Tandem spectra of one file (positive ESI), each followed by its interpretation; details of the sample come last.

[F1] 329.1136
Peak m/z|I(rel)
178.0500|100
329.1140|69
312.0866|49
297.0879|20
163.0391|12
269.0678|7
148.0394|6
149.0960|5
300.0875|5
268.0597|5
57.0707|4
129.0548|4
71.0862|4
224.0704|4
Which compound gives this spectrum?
The ion is C17H17N2O5+. Estimated probability 0.91. RT 6.7 min.
Assigned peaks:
m/z 148.0394 C8H6NO2+
m/z 149.0960 C10H13O+
m/z 163.0391 C9H7O3+
m/z 178.0500 C9H8NO3+
m/z 297.0879 C16H13N2O4+ loss of CH4O
m/z 300.0875 C16H14NO5+ loss of CH3N
m/z 312.0866 C17H14NO5+ loss of NH3
m/z 329.1140 C17H17N2O5+ (precursor)

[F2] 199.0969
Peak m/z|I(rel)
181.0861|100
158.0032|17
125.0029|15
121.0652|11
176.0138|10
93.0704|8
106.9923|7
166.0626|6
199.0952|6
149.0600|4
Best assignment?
C10H15O4+; most likely C10H14O4 as [M+H]+. No structure assigned. Estimated probability 0.95. RT 6.8 min.
Assigned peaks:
m/z 93.0704 C7H9+
m/z 121.0652 C8H9O+ loss of C2H6O3
m/z 181.0861 C10H13O3+ loss of H2O
m/z 199.0952 C10H15O4+ (precursor)

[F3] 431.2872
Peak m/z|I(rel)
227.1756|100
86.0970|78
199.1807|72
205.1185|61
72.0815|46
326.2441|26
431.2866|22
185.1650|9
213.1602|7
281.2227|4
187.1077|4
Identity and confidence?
C20H39N4O6+; most likely C20H38N4O6 as [M+H]+. No structure assigned. Estimated probability 1.00. RT 6.8 min.
Assigned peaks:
m/z 72.0815 C4H10N+
m/z 86.0970 C5H12N+
m/z 185.1650 C10H21N2O+
m/z 199.1807 C11H23N2O+
m/z 205.1185 C8H17N2O4+
m/z 213.1602 C11H21N2O2+
m/z 227.1756 C12H23N2O2+
m/z 281.2227 C16H29N2O2+
m/z 326.2441 C17H32N3O3+
m/z 431.2866 C20H39N4O6+ (precursor)

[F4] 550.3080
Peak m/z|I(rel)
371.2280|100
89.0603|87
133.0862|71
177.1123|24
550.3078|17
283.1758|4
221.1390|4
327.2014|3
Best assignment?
C22H48NO14+; most likely C22H44O14 as [M+NH4]+. No structure assigned. Estimated probability 0.99. RT 6.8 min.
Candidates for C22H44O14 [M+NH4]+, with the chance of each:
0.20 OCCOCCOCCOCCOCCOCCOCCOCCOC1OC(CO)C(O)C(O)C1O (in silico)
0.80 not listed
Assigned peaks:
m/z 89.0603 C4H9O2+
m/z 133.0862 C6H13O3+
m/z 177.1123 C8H17O4+
m/z 371.2280 C16H35O9+
m/z 550.3078 C22H48NO14+ (precursor)

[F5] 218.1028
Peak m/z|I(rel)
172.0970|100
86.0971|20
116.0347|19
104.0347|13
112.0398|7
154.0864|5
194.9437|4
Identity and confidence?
C9H16NO5+; most likely C9H15NO5 as [M+H]+. No structure assigned. Estimated probability 0.99. RT 6.9 min.
Candidates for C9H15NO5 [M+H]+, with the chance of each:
0.20 2-[(2-carboxyacetyl)amino]-4-methylpentanoic acid, CC(C)CC(NC(=O)CC(=O)O)C(=O)O (in silico)
0.80 not listed
Assigned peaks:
m/z 86.0971 C5H12N+
m/z 104.0347 C3H6NO3+
m/z 112.0398 C5H6NO2+
m/z 116.0347 C4H6NO3+
m/z 154.0864 C8H12NO2+ loss of CH2O2 + H2O
m/z 172.0970 C8H14NO3+ loss of CH2O2

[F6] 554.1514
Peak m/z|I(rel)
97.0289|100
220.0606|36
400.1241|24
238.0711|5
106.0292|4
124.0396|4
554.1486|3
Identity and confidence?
The ion is C24H28NO14+. Estimated probability 0.99. RT 6.9 min.
Assigned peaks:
m/z 97.0289 C5H5O2+
m/z 106.0292 C6H4NO+
m/z 220.0606 C11H10NO4+
m/z 238.0711 C11H12NO5+
m/z 400.1241 C17H22NO10+
m/z 554.1486 C24H28NO14+ (precursor)

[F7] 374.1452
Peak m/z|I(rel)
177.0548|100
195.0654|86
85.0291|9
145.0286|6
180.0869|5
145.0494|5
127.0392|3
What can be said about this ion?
C16H24NO9+; most likely C16H20O9 as [M+NH4]+. No structure assigned. Class: Organooxygen compounds. Estimated probability 0.99. RT 6.9 min.
Candidates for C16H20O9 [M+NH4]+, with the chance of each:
0.45 COc1cc(C=CC(=O)O)ccc1OC1OC(CO)C(O)C(O)C1O
0.12 Feruloyl Hexoside, COc1cc(C=CC(=O)OC2OC(CO)C(O)C(O)C2O)ccc1O
0.04 COc1ccc(C=CC(=O)O)cc1OC1OC(CO)C(O)C(O)C1O
0.39 not listed
Assigned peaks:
m/z 85.0291 C4H5O2+
m/z 145.0286 C9H5O2+
m/z 145.0494 C6H9O4+
m/z 177.0548 C10H9O3+
m/z 180.0869 C6H14NO5+
m/z 195.0654 C10H11O4+

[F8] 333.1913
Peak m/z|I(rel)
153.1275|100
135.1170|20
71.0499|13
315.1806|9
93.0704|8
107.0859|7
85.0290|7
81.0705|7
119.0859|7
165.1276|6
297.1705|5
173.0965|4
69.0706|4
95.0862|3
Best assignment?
C16H29O7+; most likely C16H28O7 as [M+H]+. No structure assigned. Estimated probability 0.83. RT 6.9 min.
Assigned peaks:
m/z 71.0499 C4H7O+
m/z 81.0705 C6H9+
m/z 85.0290 C4H5O2+
m/z 93.0704 C7H9+
m/z 107.0859 C8H11+
m/z 119.0859 C9H11+
m/z 135.1170 C10H15+
m/z 153.1275 C10H17O+
m/z 165.1276 C11H17O+
m/z 173.0965 C12H13O+
m/z 297.1705 C16H25O5+ loss of 2 H2O
m/z 315.1806 C16H27O6+ loss of H2O

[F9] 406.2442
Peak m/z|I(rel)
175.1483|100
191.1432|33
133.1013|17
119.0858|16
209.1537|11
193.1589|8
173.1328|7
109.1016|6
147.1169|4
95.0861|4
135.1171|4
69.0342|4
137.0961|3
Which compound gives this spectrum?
C19H36NO8+; most likely C19H32O8 as [M+NH4]+. No structure assigned. Estimated probability 0.98. RT 6.9 min.
Assigned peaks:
m/z 109.1016 C8H13+
m/z 119.0858 C9H11+
m/z 133.1013 C10H13+
m/z 147.1169 C11H15+
m/z 173.1328 C13H17+
m/z 175.1483 C13H19+
m/z 191.1432 C13H19O+
m/z 193.1589 C13H21O+
m/z 209.1537 C13H21O2+

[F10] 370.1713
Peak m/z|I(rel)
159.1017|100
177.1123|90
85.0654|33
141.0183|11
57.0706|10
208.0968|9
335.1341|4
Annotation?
C14H28NO10+; most likely C14H24O10 as [M+NH4]+. No structure assigned. Estimated probability 0.99. RT 7.0 min.
Assigned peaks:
m/z 57.0706 C4H9+
m/z 85.0654 C5H9O+
m/z 141.0183 C6H5O4+
m/z 159.1017 C8H15O3+
m/z 177.1123 C8H17O4+
m/z 208.0968 C11H14NO3+
m/z 335.1341 C14H23O9+ loss of H2O + NH3

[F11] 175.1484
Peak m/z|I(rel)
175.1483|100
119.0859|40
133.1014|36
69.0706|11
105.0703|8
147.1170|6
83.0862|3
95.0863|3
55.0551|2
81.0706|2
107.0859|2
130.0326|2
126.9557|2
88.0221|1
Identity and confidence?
The ion is C13H19+. Estimated probability 1.00. RT 7.0 min.
Candidates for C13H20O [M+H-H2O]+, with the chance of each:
0.12 2,5,5-trimethyl-1,3,6,7-tetrahydronaphthalen-2-ol, CC1(O)CC=C2C(=CCCC2(C)C)C1
0.03 CC1=CC2=CC(O)CC(C)(C)C2CC1 (in silico)
0.85 not listed
Assigned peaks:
m/z 55.0551 C4H7+
m/z 69.0706 C5H9+
m/z 81.0706 C6H9+ loss of C7H10
m/z 83.0862 C6H11+ loss of C7H8
m/z 95.0863 C7H11+ loss of C6H8
m/z 105.0703 C8H9+ loss of C5H10
m/z 107.0859 C8H11+ loss of C5H8
m/z 119.0859 C9H11+ loss of C4H8
m/z 133.1014 C10H13+ loss of C3H6
m/z 147.1170 C11H15+ loss of C2H4
m/z 175.1483 C13H19+ (precursor)

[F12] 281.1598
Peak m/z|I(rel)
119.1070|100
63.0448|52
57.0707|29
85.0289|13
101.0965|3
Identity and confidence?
C12H25O7+; most likely C12H24O7 as [M+H]+. No structure assigned. Estimated probability 0.99. RT 7.0 min.
Candidates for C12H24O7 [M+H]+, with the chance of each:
0.22 2-(2-butoxyethoxy)-6-(hydroxymethyl)oxane-3,4,5-triol, CCCCOCCOC1OC(CO)C(O)C(O)C1O (in silico)
0.78 not listed
Assigned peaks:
m/z 57.0707 C4H9+
m/z 63.0448 C2H7O2+
m/z 85.0289 C4H5O2+
m/z 119.1070 C6H15O2+

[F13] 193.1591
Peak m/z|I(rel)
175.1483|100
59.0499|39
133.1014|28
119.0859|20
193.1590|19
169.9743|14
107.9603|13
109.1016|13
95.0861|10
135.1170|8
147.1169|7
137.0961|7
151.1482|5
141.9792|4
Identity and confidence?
The ion is C13H21O+. Estimated probability 0.99. RT 7.0 min.
Candidates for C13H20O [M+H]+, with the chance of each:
0.05 Edulan II, CC1CC=C2C(C)(C)CC=CC2(C)O1
0.04 Ionone, CC(=O)C=CC1C(C)=CCCC1(C)C
0.03 2,5,5-trimethyl-1,3,6,7-tetrahydronaphthalen-2-ol, CC1(O)CC=C2C(=CCCC2(C)C)C1
0.88 not listed
Assigned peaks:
m/z 59.0499 C3H7O+
m/z 95.0861 C7H11+ loss of C6H10O
m/z 109.1016 C8H13+ loss of C5H8O
m/z 119.0859 C9H11+ loss of C4H10O
m/z 133.1014 C10H13+ loss of C3H8O
m/z 135.1170 C10H15+ loss of C3H6O
m/z 137.0961 C9H13O+ loss of C4H8
m/z 147.1169 C11H15+ loss of C2H6O
m/z 151.1482 C11H19+ loss of C2H2O
m/z 175.1483 C13H19+ loss of H2O
m/z 193.1590 C13H21O+ (precursor)

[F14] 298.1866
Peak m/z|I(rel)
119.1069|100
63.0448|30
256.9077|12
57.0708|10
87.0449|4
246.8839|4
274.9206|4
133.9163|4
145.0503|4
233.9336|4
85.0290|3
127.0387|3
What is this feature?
C12H28NO7+; most likely C12H24O7 as [M+NH4]+. No structure assigned. Estimated probability 0.95. RT 7.0 min.
Candidates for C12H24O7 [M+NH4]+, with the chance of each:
0.19 2-(2-butoxyethoxy)-6-(hydroxymethyl)oxane-3,4,5-triol, CCCCOCCOC1OC(CO)C(O)C(O)C1O (in silico)
0.81 not listed
Assigned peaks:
m/z 57.0708 C4H9+
m/z 63.0448 C2H7O2+
m/z 87.0449 C4H7O2+
m/z 119.1069 C6H15O2+

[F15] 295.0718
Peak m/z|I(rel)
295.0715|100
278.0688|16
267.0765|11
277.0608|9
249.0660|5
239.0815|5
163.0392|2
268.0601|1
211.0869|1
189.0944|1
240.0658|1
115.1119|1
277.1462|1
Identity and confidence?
C16H11N2O4+; most likely C16H10N2O4 as [M+H]+. No structure assigned. Estimated probability 0.72. RT 7.1 min.
Candidates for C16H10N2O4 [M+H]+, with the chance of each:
0.17 2-(5,6-dihydroxy-1H-indol-2-yl)-1H-indole-5,6-dione, O=C1C=c2cc(-c3cc4cc(O)c(O)cc4[nH]3)[nH]c2=CC1=O
0.05 2-(5,6-dihydroxy-1H-indol-4-yl)-1H-indole-5,6-dione, O=C1C=c2cc(-c3c(O)c(O)cc4[nH]ccc34)[nH]c2=CC1=O
0.05 2-(2,5-dihydroxy-1H-indol-3-yl)-5-hydroxyindol-3-one, O=C1C(c2c(O)[nH]c3ccc(O)cc23)=Nc2ccc(O)cc21
0.04 O=C1C(=C2Nc3ccc(O)cc3C2=O)Nc2ccc(O)cc21 (in silico)
0.69 not listed
Assigned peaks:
m/z 163.0392 C9H7O3+
m/z 211.0869 C13H11N2O+ loss of C3O3
m/z 239.0815 C14H11N2O2+ loss of C2O2
m/z 240.0658 C14H10NO3+ loss of C2HNO
m/z 249.0660 C15H9N2O2+ loss of CH2O2
m/z 267.0765 C15H11N2O3+ loss of CO
m/z 268.0601 C15H10NO4+ loss of HCN
m/z 277.0608 C16H9N2O3+ loss of H2O
m/z 278.0688 C16H10N2O3+•
m/z 295.0715 C16H11N2O4+ (precursor)

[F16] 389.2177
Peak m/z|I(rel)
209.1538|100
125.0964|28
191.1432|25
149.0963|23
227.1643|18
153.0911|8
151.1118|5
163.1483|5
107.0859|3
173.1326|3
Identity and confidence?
C19H33O8+; most likely C19H32O8 as [M+H]+. No structure assigned. Class: Fatty Acyls. Estimated probability 0.92. RT 7.1 min.
Assigned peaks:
m/z 125.0964 C8H13O+
m/z 149.0963 C10H13O+
m/z 151.1118 C10H15O+
m/z 153.0911 C9H13O2+
m/z 163.1483 C12H19+
m/z 191.1432 C13H19O+
m/z 209.1538 C13H21O2+
m/z 227.1643 C13H23O3+

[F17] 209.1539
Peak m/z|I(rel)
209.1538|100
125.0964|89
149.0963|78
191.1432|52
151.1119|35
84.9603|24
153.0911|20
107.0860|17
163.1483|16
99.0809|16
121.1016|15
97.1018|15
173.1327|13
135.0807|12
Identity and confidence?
The ion is C13H21O2+. Estimated probability 1.00. Possibly an in-source product of F16. RT 7.1 min.
Assigned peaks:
m/z 97.1018 C7H13+
m/z 99.0809 C6H11O+
m/z 107.0860 C8H11+
m/z 121.1016 C9H13+ loss of C4H8O2
m/z 125.0964 C8H13O+ loss of C5H8O
m/z 135.0807 C9H11O+ loss of C4H10O
m/z 149.0963 C10H13O+ loss of C3H8O
m/z 151.1119 C10H15O+ loss of C3H6O
m/z 153.0911 C9H13O2+ loss of C4H8
m/z 163.1483 C12H19+ loss of CH2O2
m/z 173.1327 C13H17+ loss of 2 H2O
m/z 191.1432 C13H19O+ loss of H2O
m/z 209.1538 C13H21O2+ (precursor)

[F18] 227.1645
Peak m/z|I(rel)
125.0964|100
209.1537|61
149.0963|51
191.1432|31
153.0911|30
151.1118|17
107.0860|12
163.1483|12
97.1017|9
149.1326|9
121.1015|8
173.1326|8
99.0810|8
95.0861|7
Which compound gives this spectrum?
The ion is C13H23O3+. Estimated probability 1.00. May be an in-source fragment of F16. RT 7.1 min.
Assigned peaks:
m/z 95.0861 C7H11+
m/z 97.1017 C7H13+
m/z 99.0810 C6H11O+
m/z 107.0860 C8H11+
m/z 121.1015 C9H13+
m/z 125.0964 C8H13O+
m/z 149.0963 C10H13O+ loss of C3H10O2
m/z 149.1326 C11H17+ loss of C2H6O3
m/z 151.1118 C10H15O+ loss of C3H8O2
m/z 153.0911 C9H13O2+ loss of C4H10O
m/z 163.1483 C12H19+ loss of CH2O2 + H2O
m/z 173.1326 C13H17+ loss of 3 H2O
m/z 191.1432 C13H19O+ loss of 2 H2O
m/z 209.1537 C13H21O2+ loss of H2O

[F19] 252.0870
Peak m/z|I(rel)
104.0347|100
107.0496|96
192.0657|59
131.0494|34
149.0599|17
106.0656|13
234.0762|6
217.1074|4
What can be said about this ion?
C12H14NO5+; most likely C12H13NO5 as [M+H]+. No structure assigned. Estimated probability 0.99. RT 7.1 min.
Candidates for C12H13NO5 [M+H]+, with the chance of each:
0.21 O=C(O)CC(=O)NC(CC(=O)O)c1ccccc1 (in silico)
0.79 not listed
Assigned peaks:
m/z 104.0347 C3H6NO3+
m/z 106.0656 C7H8N+
m/z 107.0496 C7H7O+
m/z 131.0494 C9H7O+
m/z 149.0599 C9H9O2+
m/z 192.0657 C10H10NO3+ loss of C2H4O2
m/z 234.0762 C12H12NO4+ loss of H2O

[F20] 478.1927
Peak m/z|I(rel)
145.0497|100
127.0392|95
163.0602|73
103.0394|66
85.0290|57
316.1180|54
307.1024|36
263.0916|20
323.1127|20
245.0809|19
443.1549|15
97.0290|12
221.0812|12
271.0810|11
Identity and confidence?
The ion is C20H32NO12+. Estimated probability 1.00. RT 7.2 min.
Assigned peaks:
m/z 85.0290 C4H5O2+
m/z 97.0290 C5H5O2+
m/z 103.0394 C4H7O3+
m/z 127.0392 C6H7O3+
m/z 145.0497 C6H9O4+
m/z 163.0602 C6H11O5+
m/z 221.0812 C12H13O4+
m/z 245.0809 C14H13O4+
m/z 271.0810 C12H15O7+
m/z 307.1024 C12H19O9+
m/z 316.1180 C17H18NO5+
m/z 443.1549 C20H27O11+ loss of H2O + NH3

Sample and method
Species: Piper nigrum
Instrument: Q Exactive
Material: leaf
Project: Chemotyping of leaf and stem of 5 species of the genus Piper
